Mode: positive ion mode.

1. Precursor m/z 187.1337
59.0506 [0.139] = C3H7O+
67.0556 [0.175] = C5H7+
71.0506 [0.153] = C4H7O+
81.0713 [0.595] = C6H9+
83.0869 [0.374] = C6H11+
93.0712 [0.187] = C7H9+ loss of C3H10O3
109.1025 [0.149] = C8H13+ loss of C2H6O3
123.1180 [1.000] = C9H15+ loss of CH2O2 + H2O
127.1129 [0.386] = C8H15O+ loss of C2H4O2
133.1023 [0.308]
Result: Composition C10H19O3+; not identified further. May be an in-source fragment. tR 10.0 min.

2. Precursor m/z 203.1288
55.0556 [0.145] = C4H7+
69.0713 [0.138] = C5H9+
83.0869 [1.000] = C6H11+
93.0712 [0.051] = C7H9+
111.0817 [0.651] = C7H11O+ loss of C3H8O3
129.0922 [0.061] = C7H13O2+ loss of C3H6O2
139.0764 [0.262] = C8H11O2+ loss of C2H8O2
143.1078 [0.126] = C8H15O2+ loss of C2H4O2
157.0872 [0.269] = C8H13O3+ loss of C2H6O
189.1136 [0.418] = C9H17O4+ loss of CH2
Result: C10H19O4+; most likely C10H18O4 as [M+H]+. No structure assigned. tR 10.0 min.
Structure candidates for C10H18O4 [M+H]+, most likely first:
8-ethoxy-8-oxooctanoic acid, CCOC(=O)CCCCCCC(=O)O, p=18%
Dimethyl suberate, COC(=O)CCCCCCC(=O)OC, p=13%
Sebacic acid, O=C(O)CCCCCCCCC(=O)O, p=9%
COC(=O)CCCCCCCC(=O)O, p=8%
none of these, p=52%

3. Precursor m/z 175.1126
91.0556 [0.173] = C7H7+ loss of C5H8O
105.0712 [0.203] = C8H9+ loss of C4H6O
119.0868 [0.328] = C9H11+ loss of C3H4O
129.0711 [0.141] = C10H9+ loss of C2H6O
131.0867 [0.293] = C10H11+ loss of C2H4O
133.1023 [0.186]
147.0816 [0.136] = C10H11O+ loss of C2H4
147.1180 [0.175] = C11H15+ loss of CO
157.1025 [0.266] = C12H13+ loss of H2O
175.1131 [1.000] = C12H15O+ (precursor)
Result: Composition C12H15O+; not identified further. May be an in-source fragment. tR 10.1 min.

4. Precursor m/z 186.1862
57.0713 [0.093] = C4H9+
74.0615 [0.049] = C3H8NO+
83.0869 [0.054] = C6H11+
88.0230 [0.113]
88.0771 [0.178] = C4H10NO+ loss of C7H14
102.0927 [0.102] = C5H12NO+ loss of C6H12
109.1025 [0.201] = C8H13+ loss of C3H11NO
116.1083 [0.046] = C6H14NO+ loss of C5H10
127.1130 [0.047] = C8H15O+ loss of C3H9N
186.1869 [1.000] = C11H24NO+ (precursor)
Result: C11H24NO+; most likely C11H23NO as [M+H]+. No structure assigned. tR 9.9 min.

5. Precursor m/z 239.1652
81.0713 [0.306] = C6H9+
95.0869 [0.368] = C7H11+
109.0661 [0.310] = C7H9O+
109.1025 [0.415] = C8H13+
119.0868 [0.320] = C9H11+
123.0817 [0.397]
179.1082 [0.411] = C11H15O2+ loss of C3H8O
207.1034 [0.339]
207.1396 [0.375]
239.1657 [1.000] = C14H23O3+ (precursor)
Result: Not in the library, but it fragments like Walleminone (C=C1CC(O)C(O)C(C)C(=O)CC2C1CC2(C)C) offset by -14.0157 = -CH2. (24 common, 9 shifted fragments) Formula C14H22O3, [M+H]+. The scaffold is a hypothesis. tR 10.0 min.

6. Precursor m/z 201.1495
59.0506 [0.105] = C3H7O+
67.0556 [0.146] = C5H7+
71.0506 [0.104] = C4H7O+
81.0713 [0.498] = C6H9+
83.0869 [0.295] = C6H11+
93.0712 [0.165] = C7H9+
109.1025 [0.097] = C8H13+ loss of C3H8O3
123.1181 [1.000] = C9H15+ loss of C2H6O3
133.1024 [0.325]
187.1344 [0.296] = C10H19O3+ loss of CH2
Result: C11H21O3+; most likely C11H20O3 as [M+H]+. No structure assigned. Class: Fatty Acyls. tR 10.0 min.
Structure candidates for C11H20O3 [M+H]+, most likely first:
Methyl 9-oxodecanoate, COC(=O)CCCCCCCC(C)=O, p=43%
methyl (2S,4S,6R)-2,4,6-trimethyl-7-oxoheptanoate, COC(=O)C(C)CC(C)CC(C)C=O, p=5%
none of these, p=52%

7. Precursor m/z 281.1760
57.0713 [0.277] = C4H9+
69.0349 [0.163]
107.0869 [0.284] = C8H11+
109.1025 [0.155] = C8H13+
135.0817 [0.363]
165.0925 [0.168] = C10H13O2+
207.1396 [0.459] = C13H19O2+ loss of C3H6O2
249.1505 [1.000] = C15H21O3+ loss of CH4O
263.1664 [0.288] = C16H23O3+ loss of H2O
281.1773 [0.905] = C16H25O4+ (precursor)
Result: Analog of Methyl jasmonate (CCC=CCC1C(=O)CCC1CC(=O)OC); mass difference +56.0262, +C3H4O. 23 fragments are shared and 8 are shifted. Ion C16H25O4+, neutral C16H24O4. The link is tentative. tR 9.9 min.

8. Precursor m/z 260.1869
81.0713 [0.125] = C6H9+
121.1024 [0.090]
123.1180 [0.101] = C9H15+
147.1180 [0.418] = C11H15+
157.1024 [0.100] = C12H13+
165.1287 [0.255] = C11H17O+ loss of C2H9NO3
175.1131 [0.135] = C12H15O+ loss of CH11NO3
193.1239 [0.142] = C12H17O2+ loss of CH9NO2
229.1451 [1.000] = C12H21O4+ loss of CH5N
230.1485 [0.081]
Result: Composition C13H26NO4+; not identified further. tR 10.1 min.

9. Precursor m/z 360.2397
81.0713 [0.281] = C6H9+
93.0712 [0.277] = C7H9+
95.0869 [0.270] = C7H11+
115.0403 [0.289] = C5H7O3+
173.1339 [0.357] = C13H17+
215.1448 [0.646] = C15H19O+
233.1554 [1.000] = C15H21O2+
243.1400 [0.265] = C16H19O2+
261.1505 [0.352] = C16H21O3+ loss of C2H13NO3
279.1612 [0.371] = C16H23O4+ loss of C2H11NO2
Result: C18H34NO6+; most likely C18H30O6 as [M+NH4]+. No structure assigned. tR 10.1 min.

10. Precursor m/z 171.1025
55.0556 [0.406] = C4H7+
67.0556 [0.113] = C5H7+
69.0713 [0.345] = C5H9+
83.0869 [1.000] = C6H11+ loss of C3H4O3
84.0902 [0.063]
93.0712 [0.132] = C7H9+ loss of C2H6O3
97.0661 [0.060] = C6H9O+ loss of C3H6O2
109.1025 [0.125] = C8H13+ loss of CH2O3
111.0817 [0.222] = C7H11O+ loss of C2H4O2
125.0973 [0.058] = C8H13O+ loss of CH2O2
Result: Composition C9H15O3+; not identified further. tR 9.9 min.

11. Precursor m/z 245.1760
69.0713 [0.282] = C5H9+
81.0713 [0.299] = C6H9+
83.0869 [0.406] = C6H11+
93.0712 [0.302] = C7H9+
97.0661 [0.203] = C6H9O+
107.0868 [0.228] = C8H11+
149.1337 [1.000] = C11H17+ loss of C2H8O4
159.1181 [0.211] = C12H15+ loss of CH10O4
167.1444 [0.487] = C11H19O+ loss of C2H6O3
245.1765 [0.385] = C13H25O4+ (precursor)
Result: C13H25O4+; most likely C13H24O4 as [M+H]+. No structure assigned. tR 9.9 min.
Structure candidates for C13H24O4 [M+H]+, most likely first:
12-methoxy-12-oxododecanoic acid, COC(=O)CCCCCCCCCCC(=O)O, p=13%
Brassylic acid, O=C(O)CCCCCCCCCCCC(=O)O, p=3%
none of these, p=84%

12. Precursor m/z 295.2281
69.0713 [0.618] = C5H9+
81.0713 [0.695] = C6H9+
95.0869 [0.842] = C7H11+
107.0868 [0.800] = C8H11+
109.1025 [1.000] = C8H13+
121.1024 [0.669]
123.0818 [0.788]
133.0660 [0.808]
133.1023 [0.614]
295.2270 [0.729] = C18H31O3+ (precursor)
Result: Level 3: C18H30O3 | [M+H]+ | FA 18:3;O or isomer. tR 10.1 min.

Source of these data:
Listed for the study as a whole: Synechococcus, environmental samples
MS platform: Q Exactive
Sample: method: Pos mode, MS2
Data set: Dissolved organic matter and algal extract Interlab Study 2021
Tags: Marine water, Phytoplankton
